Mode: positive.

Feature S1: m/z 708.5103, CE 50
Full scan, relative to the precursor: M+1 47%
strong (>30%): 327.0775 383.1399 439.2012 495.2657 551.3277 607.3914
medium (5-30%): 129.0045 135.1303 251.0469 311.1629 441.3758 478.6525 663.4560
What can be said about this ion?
No annotation. RT 1149 s.

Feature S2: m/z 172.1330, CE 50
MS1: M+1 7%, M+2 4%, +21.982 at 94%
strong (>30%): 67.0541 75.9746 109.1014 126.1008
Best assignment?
The ion is C9H18NO2+. Likely class: Carboxylic acids and derivatives. RT 1149 s.
Fragment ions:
- 109.1014 C8H13+ (CH5NO2 lost)
- 67.0541 C5H7+ (C4H11NO2 lost)

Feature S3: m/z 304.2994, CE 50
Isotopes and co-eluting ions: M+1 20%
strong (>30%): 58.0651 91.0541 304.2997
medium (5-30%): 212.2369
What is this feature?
Benzododecinium, CCCCCCCCCCCC[N+](C)(C)Cc1ccccc1 or a close isomer (C21H38N, [M]+). Likely class: Benzene and substituted derivatives. RT 1150 s.
Structure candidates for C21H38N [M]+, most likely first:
- Benzododecinium, CCCCCCCCCCCC[N+](C)(C)Cc1ccccc1: 97%
- none of these: 3%
Fragment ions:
- 304.2997 C21H38N+ (precursor)
- 212.2369 C14H30N+ (C7H8 lost)
- 91.0541 C7H7+
- 58.0651 C3H8N+

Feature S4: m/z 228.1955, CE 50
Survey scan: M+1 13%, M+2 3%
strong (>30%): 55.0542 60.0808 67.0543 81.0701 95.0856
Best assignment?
The ion is C13H26NO2+. RT 1150 s.
Fragment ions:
- 95.0856 C7H11+ (C6H15NO2 lost)
- 81.0701 C6H9+ (C7H17NO2 lost)
- 67.0543 C5H7+ (C8H19NO2 lost)
- 60.0808 C3H10N+ (C10H16O2 lost)
- 55.0542 C4H7+ (C9H19NO2 lost)

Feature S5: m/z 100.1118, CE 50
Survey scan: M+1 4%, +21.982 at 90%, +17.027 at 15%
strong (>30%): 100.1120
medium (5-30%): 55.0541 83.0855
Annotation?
The ion is C6H14N+. RT 1150 s.
Fragment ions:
- 100.1120 C6H14N+ (precursor)
- 83.0855 C6H11+ (NH3 lost)
- 55.0541 C4H7+ (C2H7N lost)

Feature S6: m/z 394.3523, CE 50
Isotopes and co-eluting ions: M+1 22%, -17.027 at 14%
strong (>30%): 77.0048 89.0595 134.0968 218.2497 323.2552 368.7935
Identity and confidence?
Not annotated. RT 1150 s.

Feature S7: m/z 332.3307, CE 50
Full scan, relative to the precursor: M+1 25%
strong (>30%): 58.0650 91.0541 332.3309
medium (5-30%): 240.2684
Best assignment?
Benzyl-dimethyl-tetradecylammonium, CCCCCCCCCCCCCC[N+](C)(C)Cc1ccccc1 or a close isomer (C23H42N, [M]+). Likely class: Benzene and substituted derivatives. RT 1152 s.
Structure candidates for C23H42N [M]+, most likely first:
- Benzyl-dimethyl-tetradecylammonium, CCCCCCCCCCCCCC[N+](C)(C)Cc1ccccc1: 97%
- none of these: 3%
Fragment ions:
- 332.3309 C23H42N+ (precursor)
- 240.2684 C16H34N+ (C7H8 lost)
- 91.0541 C7H7+
- 58.0650 C3H8N+

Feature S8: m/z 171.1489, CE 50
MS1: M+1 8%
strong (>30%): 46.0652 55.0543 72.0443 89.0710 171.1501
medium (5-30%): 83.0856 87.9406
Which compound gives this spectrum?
3-Cyclohexyl-1,1-dimethylurea, CN(C)C(=O)NC1CCCCC1; C9H18N2O, [M+H]+. No standard was run. Likely class: Organic carbonic acids and derivatives. RT 1152 s.
Structure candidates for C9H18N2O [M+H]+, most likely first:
- 3-Cyclohexyl-1,1-dimethylurea, CN(C)C(=O)NC1CCCCC1: 92%
- none of these: 8%
Fragment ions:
- 171.1501 C9H19N2O+ (precursor)
- 89.0710 C3H9N2O+ (C6H10 lost)
- 83.0856 C6H11+ from *C1CCCCC1
- 72.0443 C3H6NO+ (C6H13N lost)
- 55.0543 C4H7+ (C5H12N2O lost)
- 46.0652 C2H8N+ (C7H11NO lost)

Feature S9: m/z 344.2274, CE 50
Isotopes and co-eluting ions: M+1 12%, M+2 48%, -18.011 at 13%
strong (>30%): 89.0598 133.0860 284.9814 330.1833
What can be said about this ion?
heptaethylene glycol, OCCOCCOCCOCCOCCOCCOCCO; C14H30O8, [M+NH4]+. No standard was run. RT 1153 s.
Structure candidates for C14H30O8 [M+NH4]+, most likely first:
- heptaethylene glycol, OCCOCCOCCOCCOCCOCCOCCO: 93%
- none of these: 7%
Fragment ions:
- 133.0860 C6H13O3+ from *CCOCCOCCO
- 89.0598 C4H9O2+ from *CCOCCO

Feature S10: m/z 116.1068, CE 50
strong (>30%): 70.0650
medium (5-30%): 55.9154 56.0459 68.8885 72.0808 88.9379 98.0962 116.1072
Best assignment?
The ion is C6H14NO+. RT 1153 s.
Fragment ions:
- 116.1072 C6H14NO+ (precursor)
- 98.0962 C6H12N+ (H2O lost)
- 72.0808 C4H10N+ (C2H4O lost)
- 70.0650 C4H8N+ (C2H6O lost)

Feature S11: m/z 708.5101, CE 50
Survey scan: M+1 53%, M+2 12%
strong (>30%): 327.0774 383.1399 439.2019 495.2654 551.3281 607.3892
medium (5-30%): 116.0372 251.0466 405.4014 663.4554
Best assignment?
No annotation. RT 1154 s.

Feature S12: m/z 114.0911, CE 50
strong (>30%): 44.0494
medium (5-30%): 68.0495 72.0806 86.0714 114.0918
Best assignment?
The ion is C6H12NO+. RT 1154 s.
Fragment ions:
- 114.0918 C6H12NO+ (precursor)
- 72.0806 C4H10N+ (C2H2O lost)
- 68.0495 C4H6N+ (C2H6O lost)
- 44.0494 C2H6N+ (C4H6O lost)

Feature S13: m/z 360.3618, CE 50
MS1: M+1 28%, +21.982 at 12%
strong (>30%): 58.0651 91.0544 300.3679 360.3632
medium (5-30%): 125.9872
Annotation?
The ion is C25H46N+. Likely class: Benzene and substituted derivatives. RT 1154 s.
Fragment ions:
- 360.3632 C25H46N+ (precursor)
- 91.0544 C7H7+
- 58.0651 C3H8N+

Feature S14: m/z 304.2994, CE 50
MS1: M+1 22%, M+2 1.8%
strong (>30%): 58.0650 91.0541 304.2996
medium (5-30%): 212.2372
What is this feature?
The ion is C21H38N+. Likely class: Benzene and substituted derivatives. RT 1155 s.
Fragment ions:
- 304.2996 C21H38N+ (precursor)
- 212.2372 C14H30N+ (C7H8 lost)
- 91.0541 C7H7+
- 58.0650 C3H8N+

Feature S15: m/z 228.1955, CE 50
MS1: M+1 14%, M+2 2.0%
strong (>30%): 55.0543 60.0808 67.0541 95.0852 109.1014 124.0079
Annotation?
The ion is C13H26NO2+. RT 1155 s.
Fragment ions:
- 109.1014 C8H13+ (C5H13NO2 lost)
- 95.0852 C7H11+ (C6H15NO2 lost)
- 67.0541 C5H7+ (C8H19NO2 lost)
- 60.0808 C3H10N+ (C10H16O2 lost)
- 55.0543 C4H7+ (C9H19NO2 lost)

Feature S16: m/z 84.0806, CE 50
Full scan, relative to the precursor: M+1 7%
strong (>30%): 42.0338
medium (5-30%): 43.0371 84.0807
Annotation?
The ion is C5H10N+. May be an in-source fragment. RT 1156 s.
Fragment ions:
- 84.0807 C5H10N+ (precursor)
- 42.0338 C2H4N+ (C3H6 lost)

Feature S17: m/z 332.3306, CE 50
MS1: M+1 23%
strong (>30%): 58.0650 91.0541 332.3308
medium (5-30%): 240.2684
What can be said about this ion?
The ion is C23H42N+. Likely class: Benzene and substituted derivatives. RT 1156 s.
Fragment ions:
- 332.3308 C23H42N+ (precursor)
- 240.2684 C16H34N+ (C7H8 lost)
- 91.0541 C7H7+
- 58.0650 C3H8N+

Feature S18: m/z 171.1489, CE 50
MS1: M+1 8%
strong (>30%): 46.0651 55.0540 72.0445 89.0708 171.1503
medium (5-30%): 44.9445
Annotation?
Ion C9H19N2O+, likely [M+H]+ of C9H18N2O; structure open. Likely class: Organic carbonic acids and derivatives. RT 1156 s.
Structure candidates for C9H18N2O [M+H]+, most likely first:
- 3-Cyclohexyl-1,1-dimethylurea, CN(C)C(=O)NC1CCCCC1: 31%
- none of these: 69%
Fragment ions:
- 171.1503 C9H19N2O+ (precursor)
- 89.0708 C3H9N2O+ (C6H10 lost)
- 72.0445 C3H6NO+ (C6H13N lost)
- 55.0540 C4H7+ (C5H12N2O lost)
- 46.0651 C2H8N+ (C7H11NO lost)

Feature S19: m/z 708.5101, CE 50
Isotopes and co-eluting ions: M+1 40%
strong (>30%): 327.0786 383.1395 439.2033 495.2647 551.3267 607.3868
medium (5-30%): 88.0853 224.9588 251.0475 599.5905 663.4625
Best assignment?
Unknown. RT 1158 s.

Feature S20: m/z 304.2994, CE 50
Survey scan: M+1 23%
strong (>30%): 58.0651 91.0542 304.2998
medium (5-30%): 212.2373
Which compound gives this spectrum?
The ion is C21H38N+. Likely class: Benzene and substituted derivatives. RT 1159 s.
Fragment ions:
- 304.2998 C21H38N+ (precursor)
- 212.2373 C14H30N+ (C7H8 lost)
- 91.0542 C7H7+
- 58.0651 C3H8N+

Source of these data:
Acquired on: Thermo Orbitrap Exploris 240
This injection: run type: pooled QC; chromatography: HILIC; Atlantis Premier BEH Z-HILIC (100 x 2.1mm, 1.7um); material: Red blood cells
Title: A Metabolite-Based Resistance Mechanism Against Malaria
